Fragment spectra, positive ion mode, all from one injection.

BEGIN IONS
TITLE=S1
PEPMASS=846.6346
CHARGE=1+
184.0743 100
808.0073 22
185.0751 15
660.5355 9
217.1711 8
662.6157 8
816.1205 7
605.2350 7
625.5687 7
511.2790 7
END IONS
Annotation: Lipid: PC O-42:7 (C50H88NO7P, [M+H]+). Retention time: 7.5 min.
Peak assignments: m/z 511.2790 C27H44O7P+ | m/z 625.5687 C39H78O3P+ | m/z 660.5355 C37H75NO6P+

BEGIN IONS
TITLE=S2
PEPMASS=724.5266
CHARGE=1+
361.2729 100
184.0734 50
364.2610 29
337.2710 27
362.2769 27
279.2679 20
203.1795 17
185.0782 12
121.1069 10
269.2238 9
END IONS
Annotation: Ion formula C41H75NO7P+; adduct and structure open. Confidence 0.99. Retention time: 7.3 min.
Peak assignments: m/z 203.1795 C15H23+ | m/z 269.2238 C20H29+ | m/z 279.2679 C19H35O+ | m/z 337.2710 C21H37O3+ | m/z 361.2729 C23H37O3+

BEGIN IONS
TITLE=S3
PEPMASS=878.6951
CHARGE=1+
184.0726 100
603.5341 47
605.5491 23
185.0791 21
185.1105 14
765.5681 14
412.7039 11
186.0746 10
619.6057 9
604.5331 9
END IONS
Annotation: ether phosphatidylcholine; PC O-44:5; C52H96NO7P; [M+H]+. Retention time: 7.5 min.
Peak assignments: m/z 186.0746 C8H12NO4+ | m/z 603.5341 C39H71O4+ | m/z 605.5491 C39H73O4+ | m/z 619.6057 C41H79O3+

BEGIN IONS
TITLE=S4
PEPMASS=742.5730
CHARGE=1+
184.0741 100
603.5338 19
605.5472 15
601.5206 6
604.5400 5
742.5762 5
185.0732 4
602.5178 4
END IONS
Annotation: Lipid: PC O-34:3 (C42H80NO7P, [M+H]+). Sum composition; the individual chains are not resolved. Retention time: 7.0 min.
Peak assignments: m/z 601.5206 C39H69O4+ | m/z 603.5338 C39H71O4+ | m/z 605.5472 C39H73O4+ | m/z 742.5762 C42H81NO7P+ precursor

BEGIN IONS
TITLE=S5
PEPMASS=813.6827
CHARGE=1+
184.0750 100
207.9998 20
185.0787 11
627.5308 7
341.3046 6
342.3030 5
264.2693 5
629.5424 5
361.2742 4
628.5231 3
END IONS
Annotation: SM 42:2;O2, C47H93N2O6P, [M+H]+; sphingomyelin by its class-specific fragments. Retention time: 6.3 min.
Peak assignments: m/z 207.9998 C5H7NO6P+ | m/z 264.2693 C18H34N+

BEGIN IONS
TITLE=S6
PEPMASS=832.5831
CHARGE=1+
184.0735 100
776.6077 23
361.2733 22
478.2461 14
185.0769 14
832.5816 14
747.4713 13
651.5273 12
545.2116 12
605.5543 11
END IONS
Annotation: Fragments are those of a phosphatidylcholine. Mass fits PC 40:7, C48H82NO8P, as [M+H]+. Only the total of carbons and double bonds is known. Retention time: 7.0 min.
Peak assignments: m/z 361.2733 C23H37O3+ | m/z 605.5543 C39H73O4+ | m/z 832.5816 C48H83NO8P+ precursor

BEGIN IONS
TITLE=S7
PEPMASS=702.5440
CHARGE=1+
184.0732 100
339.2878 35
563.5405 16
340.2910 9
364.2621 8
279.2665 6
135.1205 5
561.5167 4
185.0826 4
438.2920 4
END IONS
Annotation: Ion formula C39H77NO7P+; adduct and structure open. Confidence 1.00. Retention time: 7.7 min.
Peak assignments: m/z 279.2665 C19H35O+ | m/z 339.2878 C21H39O3+ | m/z 563.5405 C37H71O3+

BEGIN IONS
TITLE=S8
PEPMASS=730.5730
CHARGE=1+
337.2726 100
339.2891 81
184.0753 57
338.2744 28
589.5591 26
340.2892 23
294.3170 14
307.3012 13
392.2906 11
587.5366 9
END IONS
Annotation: Ion formula C41H81NO7P+; adduct and structure open. Likely class: Glycerophospholipids. Confidence 1.00. Retention time: 6.8 min.
Peak assignments: m/z 294.3170 C20H40N+ | m/z 307.3012 C21H39O+ | m/z 337.2726 C21H37O3+ | m/z 339.2891 C21H39O3+ | m/z 587.5366 C39H71O3+ | m/z 589.5591 C39H73O3+

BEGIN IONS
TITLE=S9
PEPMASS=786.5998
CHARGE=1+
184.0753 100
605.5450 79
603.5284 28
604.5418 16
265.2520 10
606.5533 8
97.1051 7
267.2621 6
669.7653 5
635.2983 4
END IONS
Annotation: Ion formula C44H85NO8P+; adduct and structure open. Likely class: Glycerophospholipids. Confidence 0.98. Retention time: 6.1 min.
Peak assignments: m/z 265.2520 C18H33O+ | m/z 606.5533 C35H77NO4P+

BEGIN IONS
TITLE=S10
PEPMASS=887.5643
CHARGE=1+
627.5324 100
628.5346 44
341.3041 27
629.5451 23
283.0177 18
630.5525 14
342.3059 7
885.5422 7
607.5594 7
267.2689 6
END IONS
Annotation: Likely formula C47H83O13P ([M+H]+, ion C47H84O13P+). Likely class: Glycerophospholipids. Confidence 0.95. Retention time: 7.5 min.
Peak assignments: m/z 267.2689 C18H35O+ | m/z 341.3041 C21H41O3+ | m/z 627.5324 C41H71O4+

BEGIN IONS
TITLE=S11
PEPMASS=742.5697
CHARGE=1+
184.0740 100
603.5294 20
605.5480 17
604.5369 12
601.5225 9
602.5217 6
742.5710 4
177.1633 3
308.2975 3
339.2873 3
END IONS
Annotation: ether phosphatidylcholine; PC O-34:3; C42H80NO7P; [M+H]+. Retention time: 6.8 min.
Peak assignments: m/z 601.5225 C39H69O4+ | m/z 602.5217 C35H73NO4P+ | m/z 604.5369 C35H75NO4P+ | m/z 605.5480 C39H73O4+ | m/z 742.5710 C42H81NO7P+ precursor

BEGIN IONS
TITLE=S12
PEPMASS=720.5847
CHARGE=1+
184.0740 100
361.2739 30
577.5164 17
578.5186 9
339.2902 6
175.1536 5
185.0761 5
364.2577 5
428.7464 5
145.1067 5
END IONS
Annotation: Lipid: PC O-32:0 (C40H82NO7P, [M+H]+). Only the total of carbons and double bonds is known. Retention time: 6.7 min.
Peak assignments: m/z 339.2902 C21H39O3+ | m/z 361.2739 C23H37O3+ | m/z 364.2577 C18H39NO4P+ | m/z 577.5164 C37H69O4+

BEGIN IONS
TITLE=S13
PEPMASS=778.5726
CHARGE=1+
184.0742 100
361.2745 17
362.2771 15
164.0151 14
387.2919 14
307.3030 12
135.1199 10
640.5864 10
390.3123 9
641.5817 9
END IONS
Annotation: Best ion formula, uncertain: C45H81NO7P+. Likely class: Glycerophospholipids. Confidence 0.74. Retention time: 6.6 min.
Peak assignments: m/z 361.2745 C23H37O3+

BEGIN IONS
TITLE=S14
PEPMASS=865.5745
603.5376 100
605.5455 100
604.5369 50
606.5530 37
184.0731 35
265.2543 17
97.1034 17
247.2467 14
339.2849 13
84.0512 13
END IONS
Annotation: Unknown. Retention time: 7.0 min.

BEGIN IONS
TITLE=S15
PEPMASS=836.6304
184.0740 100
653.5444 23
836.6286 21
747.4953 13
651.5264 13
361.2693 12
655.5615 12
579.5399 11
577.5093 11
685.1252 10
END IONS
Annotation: Unassigned. Retention time: 6.7 min.

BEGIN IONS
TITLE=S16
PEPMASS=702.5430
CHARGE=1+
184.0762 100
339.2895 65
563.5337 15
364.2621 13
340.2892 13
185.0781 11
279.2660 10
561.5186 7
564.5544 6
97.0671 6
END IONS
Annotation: Ion formula C39H77NO7P+; adduct and structure open. Likely class: Glycerophospholipids. Confidence 1.00. Retention time: 7.1 min.
Peak assignments: m/z 279.2660 C19H35O+ | m/z 339.2895 C21H39O3+ | m/z 561.5186 C37H69O3+

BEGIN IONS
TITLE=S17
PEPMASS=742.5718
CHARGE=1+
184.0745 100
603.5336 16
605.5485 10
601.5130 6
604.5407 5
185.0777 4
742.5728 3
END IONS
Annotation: ether phosphatidylcholine; PC O-34:3; C42H80NO7P; [M+H]+. Retention time: 7.3 min.
Peak assignments: m/z 603.5336 C39H71O4+ | m/z 604.5407 C35H75NO4P+ | m/z 605.5485 C39H73O4+ | m/z 742.5728 C42H81NO7P+ precursor

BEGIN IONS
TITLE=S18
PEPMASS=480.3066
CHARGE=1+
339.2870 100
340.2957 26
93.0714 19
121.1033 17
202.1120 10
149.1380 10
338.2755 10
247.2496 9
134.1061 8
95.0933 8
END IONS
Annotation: Ion formula C23H47NO7P+; adduct and structure open. Likely class: Glycerophospholipids. Confidence 0.94. Retention time: 6.4 min.
Peak assignments: m/z 339.2870 C21H39O3+

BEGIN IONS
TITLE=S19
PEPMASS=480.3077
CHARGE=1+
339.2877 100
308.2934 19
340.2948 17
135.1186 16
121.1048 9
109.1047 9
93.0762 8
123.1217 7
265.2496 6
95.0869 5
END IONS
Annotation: lysophosphatidylethanolamine; LPE 18:1; C23H46NO7P; [M+H]+. Retention time: 6.8 min.
Peak assignments: m/z 265.2496 C18H33O+ | m/z 308.2934 C20H38NO+ | m/z 339.2877 C21H39O3+

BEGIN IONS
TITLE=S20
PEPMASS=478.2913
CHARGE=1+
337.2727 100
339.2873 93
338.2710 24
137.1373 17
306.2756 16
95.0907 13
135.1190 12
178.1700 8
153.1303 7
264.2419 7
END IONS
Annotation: [M+H]+ of LPE 18:2, C23H44NO7P (rule-based lipid annotation). Retention time: 6.3 min.
Peak assignments: m/z 306.2756 C20H36NO+ | m/z 337.2727 C21H37O3+ | m/z 338.2710 C20H36NO3+ | m/z 339.2873 C21H39O3+

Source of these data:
Source: Homo sapiens
Mass spectrometer: maXis
Sample metadata: blank injection
This injection: extract: ethyl acetate and methanol; clinical group: cystic fibrosis; material: sputum; method: Bruker maXis Impact II, C18 reversed-phase LC-MS/MS
Dataset: Longitudinal CF Sputum Samples
MassIVE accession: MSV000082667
